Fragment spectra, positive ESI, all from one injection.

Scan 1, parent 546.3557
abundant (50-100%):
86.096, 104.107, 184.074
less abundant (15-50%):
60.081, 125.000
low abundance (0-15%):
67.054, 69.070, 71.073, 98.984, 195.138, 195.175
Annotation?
lysophosphatidylcholine; LPC 20:3; C28H52NO7P; [M+H]+. Double-bond position and branching are not determined.
Peaks:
- m/z 195.175 C13H23O+
- m/z 195.138 C12H19O2+
- m/z 184.074 C5H15NO4P+
- m/z 125.000 C2H6O4P+
- m/z 104.107 C5H14NO+
- m/z 98.984 H4O4P+
- m/z 86.096 C5H12N+
- m/z 69.070 C5H9+
- m/z 60.081 C3H10N+

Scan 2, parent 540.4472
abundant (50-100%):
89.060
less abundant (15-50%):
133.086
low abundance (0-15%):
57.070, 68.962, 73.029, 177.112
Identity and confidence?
C28H62NO8+; most likely C28H58O8 as [M+NH4]+. No structure assigned. Class: Organooxygen compounds.
Peaks:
- m/z 73.029 C3H5O2+
- m/z 57.070 C4H9+
Ranked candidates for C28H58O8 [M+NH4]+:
- 0.38 CCCCCCCCCCCCCCOCCOCCOCCOCCOCCOCCOCCO
- 0.08 CCCCCCCCCCCCC(C)OCCOCCOCCOCCOCCOCCOCCO (in silico)
- 0.54 something else

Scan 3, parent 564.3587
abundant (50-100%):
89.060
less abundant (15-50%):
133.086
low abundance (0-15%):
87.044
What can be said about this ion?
[M+NH4]+ of C24H50O13: dodecaethylene glycol, OCCOCCOCCOCCOCCOCCOCCOCCOCCOCCOCCOCCO. Class: Organooxygen compounds.
Peaks:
- m/z 133.086 C6H13O3+ from *CCOCCOCCO
- m/z 89.060 C4H9O2+ from *CCOCCO
- m/z 87.044 C4H7O2+
Ranked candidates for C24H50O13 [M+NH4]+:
- 0.95 dodecaethylene glycol, OCCOCCOCCOCCOCCOCCOCCOCCOCCOCCOCCOCCO
- 0.05 something else

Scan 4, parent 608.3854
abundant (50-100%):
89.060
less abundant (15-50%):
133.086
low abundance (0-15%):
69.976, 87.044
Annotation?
[M+NH4]+ of C26H54O14: HO-PEG13-OH, OCCOCCOCCOCCOCCOCCOCCOCCOCCOCCOCCOCCOCCO. Class: Organooxygen compounds.
Peaks:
- m/z 133.086 C6H13O3+ from *CCOCCOCCO
- m/z 89.060 C4H9O2+ from *CCOCCO
- m/z 87.044 C4H7O2+
Ranked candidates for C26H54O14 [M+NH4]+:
- 0.95 HO-PEG13-OH, OCCOCCOCCOCCOCCOCCOCCOCCOCCOCCOCCOCCOCCO
- 0.05 something else

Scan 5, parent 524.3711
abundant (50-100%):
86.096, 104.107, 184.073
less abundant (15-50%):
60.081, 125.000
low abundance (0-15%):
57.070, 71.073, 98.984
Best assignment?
Level 3: LPC 18:0 | C26H54NO7P | [M+H]+. The spectrum gives chain length, not branching or attachment site.
Peaks:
- m/z 184.073 C5H15NO4P+
- m/z 125.000 C2H6O4P+
- m/z 104.107 C5H14NO+
- m/z 98.984 H4O4P+
- m/z 86.096 C5H12N+
- m/z 60.081 C3H10N+

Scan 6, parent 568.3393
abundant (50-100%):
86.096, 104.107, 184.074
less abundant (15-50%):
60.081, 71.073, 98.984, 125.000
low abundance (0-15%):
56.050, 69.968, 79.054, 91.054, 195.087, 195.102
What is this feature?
Fragments are those of a lysophosphatidylcholine. Mass fits LPC 22:6, C30H50NO7P, as [M+H]+. The chain is known only by its carbons and double bonds.
Peaks:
- m/z 195.102 C11H15O3+
- m/z 184.074 C5H15NO4P+
- m/z 125.000 C2H6O4P+
- m/z 104.107 C5H14NO+
- m/z 98.984 H4O4P+
- m/z 91.054 C7H7+
- m/z 86.096 C5H12N+
- m/z 60.081 C3H10N+

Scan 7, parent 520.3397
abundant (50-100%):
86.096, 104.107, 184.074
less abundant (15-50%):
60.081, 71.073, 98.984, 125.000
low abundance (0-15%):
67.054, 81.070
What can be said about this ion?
[M+H]+ of LPC 18:2, C26H50NO7P (rule-based lipid annotation).
Peaks:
- m/z 184.074 C5H15NO4P+
- m/z 125.000 C2H6O4P+
- m/z 104.107 C5H14NO+
- m/z 98.984 H4O4P+
- m/z 86.096 C5H12N+
- m/z 67.054 C5H7+
- m/z 60.081 C3H10N+

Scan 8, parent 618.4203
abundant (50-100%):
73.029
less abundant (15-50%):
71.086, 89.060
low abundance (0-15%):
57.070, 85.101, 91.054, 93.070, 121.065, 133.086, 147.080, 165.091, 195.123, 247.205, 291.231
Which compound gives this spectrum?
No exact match. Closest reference: Nonoxynol-9, CCCCCCCCCc1ccc(OCCOCCOCCOCCOCCOCCOCCOCCOCCO)cc1 ([M+NH4]+ 634.4525), shifted by -16.0313 (-CH4). Formula C32H56O10, [M+NH4]+. The scaffold is a hypothesis.
Peaks:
- m/z 291.231 C19H31O2+
- m/z 247.205 C17H27O+
- m/z 165.091 C10H13O2+
- m/z 147.080 C10H11O+
- m/z 133.086 C6H13O3+
- m/z 121.065 C8H9O+
- m/z 93.070 C7H9+
- m/z 91.054 C7H7+
- m/z 89.060 C4H9O2+
- m/z 85.101 C6H13+
- m/z 73.029 C3H5O2+
- m/z 71.086 C5H11+
- m/z 57.070 C4H9+

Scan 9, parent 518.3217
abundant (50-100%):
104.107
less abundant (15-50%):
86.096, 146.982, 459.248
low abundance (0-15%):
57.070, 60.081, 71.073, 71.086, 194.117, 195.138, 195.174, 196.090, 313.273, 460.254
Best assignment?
LPC 16:0, C24H50NO7P, [M+Na]+ (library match). Branching and the place of the chain on the backbone are not determined. (lysophosphatidylcholine). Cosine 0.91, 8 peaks.
Peaks:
- m/z 459.248 C21H41NaO7P+ loss of C3H9N
- m/z 313.273 C19H37O3+
- m/z 146.982 C2H5NaO4P+
- m/z 104.107 C5H14NO+
- m/z 86.096 C5H12N+
- m/z 71.086 C5H11+
- m/z 60.081 C3H10N+
- m/z 57.070 C4H9+

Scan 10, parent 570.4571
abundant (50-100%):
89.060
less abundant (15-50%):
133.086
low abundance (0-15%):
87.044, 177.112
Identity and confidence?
C29H64NO9+; most likely C29H60O9 as [M+NH4]+. No structure assigned. Class: Organooxygen compounds.
Peaks:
- m/z 177.112 C8H17O4+
- m/z 133.086 C6H13O3+
- m/z 89.060 C4H9O2+
Ranked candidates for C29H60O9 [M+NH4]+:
- 0.26 CCCCCCCCCCCC(C)OCCOCCOCCOCCOCCOCCOCCOCCO
- 0.14 CCCCCCCCCCCCCOCCOCCOCCOCCOCCOCCOCCOCCO
- 0.04 CCCCCCCCCCC(CC)OCCOCCOCCOCCOCCOCCOCCOCCO (in silico)
- 0.03 CCCCCCC(CCCCCC)OCCOCCOCCOCCOCCOCCOCCOCCO (in silico)
- 0.53 something else

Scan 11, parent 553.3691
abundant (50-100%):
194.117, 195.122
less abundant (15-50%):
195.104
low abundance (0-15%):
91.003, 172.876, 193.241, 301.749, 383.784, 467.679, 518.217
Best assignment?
No confident match or formula.

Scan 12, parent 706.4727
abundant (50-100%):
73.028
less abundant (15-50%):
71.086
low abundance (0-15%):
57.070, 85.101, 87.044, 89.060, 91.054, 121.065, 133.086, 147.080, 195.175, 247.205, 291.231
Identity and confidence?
C36H68NO12+; most likely C36H64O12 as [M+NH4]+. No structure assigned.
Peaks:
- m/z 291.231 C19H31O2+
- m/z 247.205 C17H27O+
- m/z 121.065 C8H9O+
- m/z 91.054 C7H7+
- m/z 89.060 C4H9O2+
- m/z 85.101 C6H13+
- m/z 73.028 C3H5O2+
- m/z 71.086 C5H11+
- m/z 57.070 C4H9+
Ranked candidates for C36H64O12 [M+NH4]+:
- 0.15 CCCCCCCCCc1ccc(OCCOCCOCCOCCOCCOCCOCCOCCOCCOCCOC=O)cc1 (in silico)
- 0.08 CCCCCCCCCc1ccc(OCCOCCOCCOCCOCCOCCOCCOCCOCCOCC(=O)OC)cc1
- 0.07 CCCCCCCCCc1ccc(OCCOCCOCCOCCOCCOCCOCCOCCOCCOCCC(=O)O)cc1
- 0.70 something else

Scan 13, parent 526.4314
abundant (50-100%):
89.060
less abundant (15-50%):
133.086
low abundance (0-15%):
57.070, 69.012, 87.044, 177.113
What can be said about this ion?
C27H60NO8+; most likely C27H56O8 as [M+NH4]+. No structure assigned. Class: Organooxygen compounds.
Ranked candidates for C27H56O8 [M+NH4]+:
- 0.19 CCCCCCCCCCCCCOCCOCCOCCOCCOCCOCCOCCO
- 0.10 CCCCCCCCCCCC(C)OCCOCCOCCOCCOCCOCCOCCO (in silico)
- 0.71 something else

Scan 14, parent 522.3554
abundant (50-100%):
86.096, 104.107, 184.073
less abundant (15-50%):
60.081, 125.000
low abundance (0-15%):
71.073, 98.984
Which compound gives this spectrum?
Level 3: LPC 18:1 | C26H52NO7P | [M+H]+. Double-bond position and branching are not determined.
Peaks:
- m/z 184.073 C5H15NO4P+
- m/z 125.000 C2H6O4P+
- m/z 104.107 C5H14NO+
- m/z 98.984 H4O4P+
- m/z 86.096 C5H12N+
- m/z 60.081 C3H10N+

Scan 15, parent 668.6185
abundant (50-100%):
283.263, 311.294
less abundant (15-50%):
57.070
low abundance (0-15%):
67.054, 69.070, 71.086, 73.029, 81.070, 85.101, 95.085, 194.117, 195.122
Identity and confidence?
Best ion formula, uncertain: C41H82NO5+.
Peaks:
- m/z 311.294 C20H39O2+
- m/z 283.263 C18H35O2+
- m/z 195.122 C8H19O5+
- m/z 194.117 C11H16NO2+
- m/z 95.085 C7H11+
- m/z 85.101 C6H13+
- m/z 81.070 C6H9+
- m/z 73.029 C3H5O2+
- m/z 71.086 C5H11+
- m/z 69.070 C5H9+
- m/z 67.054 C5H7+
- m/z 57.070 C4H9+

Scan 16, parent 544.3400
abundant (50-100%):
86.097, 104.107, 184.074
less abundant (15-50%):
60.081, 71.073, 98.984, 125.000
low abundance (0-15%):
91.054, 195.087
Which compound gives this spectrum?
Level 3: LPC 20:4 | C28H50NO7P | [M+H]+. The chain is known only by its carbons and double bonds.
Peaks:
- m/z 184.074 C5H15NO4P+
- m/z 125.000 C2H6O4P+
- m/z 104.107 C5H14NO+
- m/z 98.984 H4O4P+
- m/z 86.097 C5H12N+
- m/z 60.081 C3H10N+
